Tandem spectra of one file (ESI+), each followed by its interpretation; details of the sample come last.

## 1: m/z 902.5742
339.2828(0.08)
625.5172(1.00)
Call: Lipid: PI 38:5 (C47H81O13P, [M+NH4]+). Only the total of carbons and double bonds is known. tR 3.3 min.

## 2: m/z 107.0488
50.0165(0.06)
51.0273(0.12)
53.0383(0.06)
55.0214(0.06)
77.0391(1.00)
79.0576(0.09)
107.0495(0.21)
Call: Ion formula C7H7O+; adduct and structure open. Possibly formed in the source. Estimated probability 1.00. tR 3.3 min.
Fragment ions: 53.0383: C4H5+ (loss of C3H2O); 77.0391: C6H5+ (loss of CH2O); 107.0495: precursor

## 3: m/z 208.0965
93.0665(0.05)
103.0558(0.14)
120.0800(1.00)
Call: [M+H]+ of N-acetylphenylalanine (C11H13NO3); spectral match. CC(=O)NC(Cc1ccccc1)C(=O)O. Compound class: Organic acids and derivatives > Carboxylic acids and derivatives. tR 3.4 min.
Fragment ions: 120.0800: C8H10N+ phenylalanine immonium

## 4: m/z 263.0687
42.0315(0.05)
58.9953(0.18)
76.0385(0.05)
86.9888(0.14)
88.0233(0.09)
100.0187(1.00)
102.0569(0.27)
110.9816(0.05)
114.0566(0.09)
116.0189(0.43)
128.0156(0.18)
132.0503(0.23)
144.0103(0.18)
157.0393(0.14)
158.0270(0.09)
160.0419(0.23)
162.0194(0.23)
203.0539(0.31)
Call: Likely formula C9H14N2O5S ([M+H]+, ion C9H15N2O5S+). Class: Carboxylic acids and derivatives. Estimated probability 0.91. tR 3.5 min.
Fragment ions: 58.9953: C2H3S+; 76.0385: C2H6NO2+; 86.9888: C3H3OS+; 128.0156: C5H6NOS+; 144.0103: C5H6NO2S+; 157.0393: C9H5N2O+; 158.0270: C6H8NO2S+; 160.0419: C6H10NO2S+

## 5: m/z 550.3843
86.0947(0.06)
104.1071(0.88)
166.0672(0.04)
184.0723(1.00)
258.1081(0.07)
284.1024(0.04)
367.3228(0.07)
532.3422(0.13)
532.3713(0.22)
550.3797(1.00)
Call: LPC 20:1, C28H56NO7P, [M+H]+; lysophosphatidylcholine by its class-specific fragments. tR 3.1 min.
Fragment ions: 104.1071: C5H14NO+; 184.0723: C5H15NO4P+; 258.1081: C8H21NO6P+; 284.1024: C13H19NO4P+; 532.3713: C28H55NO6P+ (loss of H2O); 550.3797: precursor

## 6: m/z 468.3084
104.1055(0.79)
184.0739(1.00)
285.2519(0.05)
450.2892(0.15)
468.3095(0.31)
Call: Fragments are those of a lysophosphatidylcholine. Mass fits LPC 14:0, C22H46NO7P, as [M+H]+. tR 3.2 min.
Fragment ions: 104.1055: C5H14NO+; 468.3095: precursor

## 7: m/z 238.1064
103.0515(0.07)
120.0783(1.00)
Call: Ion formula C12H16NO4+; adduct and structure open. Class: Carboxylic acids and derivatives. Estimated probability 1.00. tR 3.2 min.

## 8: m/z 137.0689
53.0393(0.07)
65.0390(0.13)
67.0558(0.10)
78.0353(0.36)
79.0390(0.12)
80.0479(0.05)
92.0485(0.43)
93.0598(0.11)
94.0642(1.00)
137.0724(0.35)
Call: Ion formula C7H9N2O+; adduct and structure open. Class: Pyridines and derivatives. Estimated probability 0.92. tR 3.7 min.
Fragment ions: 53.0393: C4H5+ (loss of C3H4N2O); 65.0390: C5H5+ (loss of C2H4N2O); 80.0479: C5H6N+ (loss of C2H3NO); 92.0485: C6H6N+ (loss of CH3NO); 94.0642: C6H8N+ (loss of HNCO)

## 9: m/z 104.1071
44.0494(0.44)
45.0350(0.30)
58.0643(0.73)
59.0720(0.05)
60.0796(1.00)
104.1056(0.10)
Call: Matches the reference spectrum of Choline. Formula C5H14NO, ion [M]+, structure C[N+](C)(C)CCO. Belongs to Organonitrogen compounds. tR 3.5 min.
Fragment ions: 44.0494: C2H6N+ (loss of C3H8O); 58.0643: C3H8N+ dimethyliminium; 60.0796: C3H10N+ protonated trimethylamine; 104.1056: precursor

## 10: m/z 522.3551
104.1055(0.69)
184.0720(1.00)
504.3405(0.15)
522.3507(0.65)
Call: Lipid: LPC 18:1 (C26H52NO7P, [M+H]+). tR 3.1 min.
Fragment ions: 104.1055: C5H14NO+; 184.0720: C5H15NO4P+; 504.3405: C26H51NO6P+ (loss of H2O); 522.3507: precursor

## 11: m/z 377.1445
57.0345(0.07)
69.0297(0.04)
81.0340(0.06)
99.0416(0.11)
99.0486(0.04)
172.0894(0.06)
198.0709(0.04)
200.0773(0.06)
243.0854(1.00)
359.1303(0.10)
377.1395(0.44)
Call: [M+H]+ of Riboflavin (C17H20N4O6); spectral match. Cc1cc2nc3c(=O)[nH]c(=O)nc-3n(CC(O)C(O)C(O)CO)c2cc1C. Compound class: Organoheterocyclic compounds / Pteridines and derivatives. tR 3.5 min.
Fragment ions: 57.0345: C3H5O+; 81.0340: C5H5O+

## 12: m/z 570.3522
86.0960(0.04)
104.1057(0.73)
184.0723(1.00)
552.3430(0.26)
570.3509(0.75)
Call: lysophosphatidylcholine; LPC 22:5; C30H52NO7P; [M+H]+. tR 3.1 min.
Fragment ions: 86.0960: C5H12N+; 104.1057: C5H14NO+; 184.0723: C5H15NO4P+; 552.3430: C30H51NO6P+ (loss of H2O); 570.3509: precursor

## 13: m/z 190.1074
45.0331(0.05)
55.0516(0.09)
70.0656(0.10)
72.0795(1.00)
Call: Ion formula C8H16NO4+; adduct and structure open. Class: Carboxylic acids and derivatives. Estimated probability 0.99. tR 3.7 min.
Fragment ions: 45.0331: C2H5O+; 70.0656: C4H8N+; 72.0795: C4H10N+

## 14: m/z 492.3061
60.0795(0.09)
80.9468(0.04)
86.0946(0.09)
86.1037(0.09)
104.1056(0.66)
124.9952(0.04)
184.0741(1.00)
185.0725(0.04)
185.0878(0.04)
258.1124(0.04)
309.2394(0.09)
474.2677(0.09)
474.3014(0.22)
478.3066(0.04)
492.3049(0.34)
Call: LPC 16:2, C24H46NO7P, [M+H]+; lysophosphatidylcholine by its class-specific fragments. tR 3.2 min.
Fragment ions: 60.0795: C3H10N+; 104.1056: C5H14NO+; 258.1124: C15H16NO3+; 309.2394: C19H33O3+; 474.3014: C24H45NO6P+ (loss of H2O); 492.3049: precursor

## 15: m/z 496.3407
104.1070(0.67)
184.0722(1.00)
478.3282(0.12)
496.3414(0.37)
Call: [M+H]+ of LPC 16:0, C24H50NO7P (rule-based lipid annotation). tR 3.2 min.
Fragment ions: 104.1070: C5H14NO+; 184.0722: C5H15NO4P+; 478.3282: C24H49NO6P+ (loss of H2O); 496.3414: precursor

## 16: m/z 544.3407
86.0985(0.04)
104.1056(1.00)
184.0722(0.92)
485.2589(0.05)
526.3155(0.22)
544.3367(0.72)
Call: Ion formula C26H52NNaO7P+; adduct and structure open. Class: Glycerophospholipids. Another ion of the same compound would help confirm this. Estimated probability 0.98. tR 3.1 min.
Fragment ions: 104.1056: C5H14NO+; 485.2589: C23H43NaO7P+ (loss of C3H9N); 544.3367: precursor

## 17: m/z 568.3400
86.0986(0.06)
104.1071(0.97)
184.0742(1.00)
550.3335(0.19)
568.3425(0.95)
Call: Fragments are those of a lysophosphatidylcholine. Mass fits LPC 22:6, C30H50NO7P, as [M+H]+. tR 3.1 min.
Fragment ions: 104.1071: C5H14NO+; 568.3425: precursor

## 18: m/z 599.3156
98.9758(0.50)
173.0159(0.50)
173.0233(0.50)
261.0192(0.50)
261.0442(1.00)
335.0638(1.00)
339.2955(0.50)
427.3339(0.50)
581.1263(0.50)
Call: No confident match or formula. tR 3.7 min.

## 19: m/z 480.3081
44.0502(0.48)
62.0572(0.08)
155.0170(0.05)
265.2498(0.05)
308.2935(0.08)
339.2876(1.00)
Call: Level 3: LPE 18:1 | C23H46NO7P | [M+H]+. tR 3.2 min.
Fragment ions: 44.0502: C2H6N+; 265.2498: C18H33O+; 308.2935: C20H38NO+; 339.2876: C21H39O3+

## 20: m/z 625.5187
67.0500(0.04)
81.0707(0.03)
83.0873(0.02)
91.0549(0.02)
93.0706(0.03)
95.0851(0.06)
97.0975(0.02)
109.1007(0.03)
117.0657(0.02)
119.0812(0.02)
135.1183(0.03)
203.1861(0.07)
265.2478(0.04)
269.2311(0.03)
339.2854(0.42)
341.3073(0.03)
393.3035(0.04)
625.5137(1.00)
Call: Ion formula C39H70NaO4+; adduct and structure open. Another ion of the same compound would help confirm this. Estimated probability 0.95. tR 3.3 min.
Fragment ions: 81.0707: C6H9+; 91.0549: C7H7+; 93.0706: C7H9+; 95.0851: C7H11+; 109.1007: C8H13+; 265.2478: C16H34NaO+; 339.2854: C19H40NaO3+; 341.3073: C21H41O3+; 625.5137: precursor

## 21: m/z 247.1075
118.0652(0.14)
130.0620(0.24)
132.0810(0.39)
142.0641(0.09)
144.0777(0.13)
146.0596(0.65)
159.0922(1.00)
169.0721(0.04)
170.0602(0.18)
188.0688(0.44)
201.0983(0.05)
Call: Level 2: N-Acetyltryptophan | C13H14N2O3 | [M+H]+ | CC(=O)NC(Cc1c[nH]c2ccccc12)C(=O)O. Belongs to Organic acids and derivatives > Carboxylic acids and derivatives. tR 3.5 min.
Fragment ions: 118.0652: C8H8N+; 132.0810: C9H10N+; 142.0641: C10H8N+; 146.0596: C9H8NO+; 159.0922: C10H11N2+ tryptophan immonium; 170.0602: C11H8NO+ (loss of C2H7NO2); 188.0688: C11H10NO2+ (loss of C2H5NO)

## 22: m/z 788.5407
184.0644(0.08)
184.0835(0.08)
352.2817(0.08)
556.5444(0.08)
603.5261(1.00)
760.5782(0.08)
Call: Ion formula C42H79NO10P+; adduct and structure open. Class: Glycerophospholipids. Estimated probability 0.91. tR 3.4 min.
Fragment ions: 352.2817: C21H38NO3+; 556.5444: C38H70NO+

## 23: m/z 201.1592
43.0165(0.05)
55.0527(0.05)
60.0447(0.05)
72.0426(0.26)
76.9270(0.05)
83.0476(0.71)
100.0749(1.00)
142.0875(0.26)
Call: Ion formula C10H21N2O2+; adduct and structure open. Estimated probability 1.00. tR 3.6 min.
Candidates for C10H21N2O2 [M]+, with the chance of each: 0.13 CC(=O)CC(C[N+](C)(C)C)NC(C)=O (in silico); 0.03 CC(=O)NC(=O)CCCC[N+](C)(C)C (in silico); 0.84 something else
Fragment ions: 43.0165: C2H3O+; 55.0527: C4H7+; 60.0447: C2H6NO+; 83.0476: C5H7O+; 100.0749: C5H10NO+

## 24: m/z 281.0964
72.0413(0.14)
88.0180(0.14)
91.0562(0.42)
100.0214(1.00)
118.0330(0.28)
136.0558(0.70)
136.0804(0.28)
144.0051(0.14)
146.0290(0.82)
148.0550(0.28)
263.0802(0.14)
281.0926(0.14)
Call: Likely formula C13H16N2O3S ([M+H]+, ion C13H17N2O3S+). Class: Carboxylic acids and derivatives. Estimated probability 0.90. tR 3.5 min.
Candidates for C13H16N2O3S [M+H]+, with the chance of each: 0.43 O=C(Cc1ccccc1)NCC1NC(C(=O)O)CS1; 0.57 something else
Fragment ions: 91.0562: C4H11S+; 100.0214: C4H6NS+; 118.0330: C4H8NOS+; 281.0926: precursor

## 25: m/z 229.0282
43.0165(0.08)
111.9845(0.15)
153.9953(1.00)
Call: Likely formula C8H8N2O4S ([M+H]+, ion C8H9N2O4S+). Class: Carboxylic acids and derivatives. Estimated probability 0.96. tR 3.4 min.
Fragment ions: 43.0165: C2H3O+; 111.9845: C4H2NOS+; 153.9953: C6H4NO2S+ (loss of C2H5NO2)

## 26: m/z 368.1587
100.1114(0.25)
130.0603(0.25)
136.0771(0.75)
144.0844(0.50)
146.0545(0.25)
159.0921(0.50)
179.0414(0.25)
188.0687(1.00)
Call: Likely formula C20H21N3O4 ([M+H]+, ion C20H22N3O4+). Class: Carboxylic acids and derivatives. Estimated probability 0.93. tR 3.7 min.
Candidates for C20H21N3O4 [M+H]+, with the chance of each: 0.50 YW dipeptide, NC(Cc1ccc(O)cc1)C(=O)NC(Cc1c[nH]c2ccccc12)C(=O)O; 0.09 Tryptophyltyrosine, NC(Cc1c[nH]c2ccccc12)C(=O)NC(Cc1ccc(O)cc1)C(=O)O; 0.07 NC(Cc1ccc(O)cc1)C(=O)OC(=O)C(N)Cc1c[nH]c2ccccc12; 0.03 NC(Cc1ccc(OC(=O)C(N)Cc2c[nH]c3ccccc23)cc1)C(=O)O; 0.31 something else
Fragment ions: 100.1114: C6H14N+; 130.0603: C4H8N3O2+; 146.0545: C4H8N3O3+; 159.0921: C10H11N2+; 188.0687: C11H10NO2+

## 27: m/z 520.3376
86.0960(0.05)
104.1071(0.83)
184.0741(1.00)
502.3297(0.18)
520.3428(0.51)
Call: lysophosphatidylcholine; LPC 18:2; C26H50NO7P; [M+H]+. Double-bond position and branching are not determined. tR 3.1 min.
Fragment ions: 86.0960: C5H12N+; 104.1071: C5H14NO+; 502.3297: C26H49NO6P+ (loss of H2O); 520.3428: precursor

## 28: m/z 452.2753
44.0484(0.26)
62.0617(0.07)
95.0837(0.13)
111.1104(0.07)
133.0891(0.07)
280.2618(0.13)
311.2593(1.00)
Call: [M+H]+ of LPE 16:1, C21H42NO7P (rule-based lipid annotation). tR 3.3 min.
Fragment ions: 44.0484: C2H6N+; 280.2618: C18H34NO+; 311.2593: C19H35O3+

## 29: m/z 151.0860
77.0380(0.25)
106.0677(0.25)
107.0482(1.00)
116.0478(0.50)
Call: Ion formula C8H11N2O+; adduct and structure open. Estimated probability 0.98. tR 3.3 min.
Fragment ions: 77.0380: C6H5+ (loss of C2H6N2O); 107.0482: C7H7O+ (loss of CH4N2)

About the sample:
Species: Homo sapiens
Mass spectrometer: ABI Sciex 6600 TripleTOF
Genotype: circLARP2 knockout
Material: Cultured cells
Strain: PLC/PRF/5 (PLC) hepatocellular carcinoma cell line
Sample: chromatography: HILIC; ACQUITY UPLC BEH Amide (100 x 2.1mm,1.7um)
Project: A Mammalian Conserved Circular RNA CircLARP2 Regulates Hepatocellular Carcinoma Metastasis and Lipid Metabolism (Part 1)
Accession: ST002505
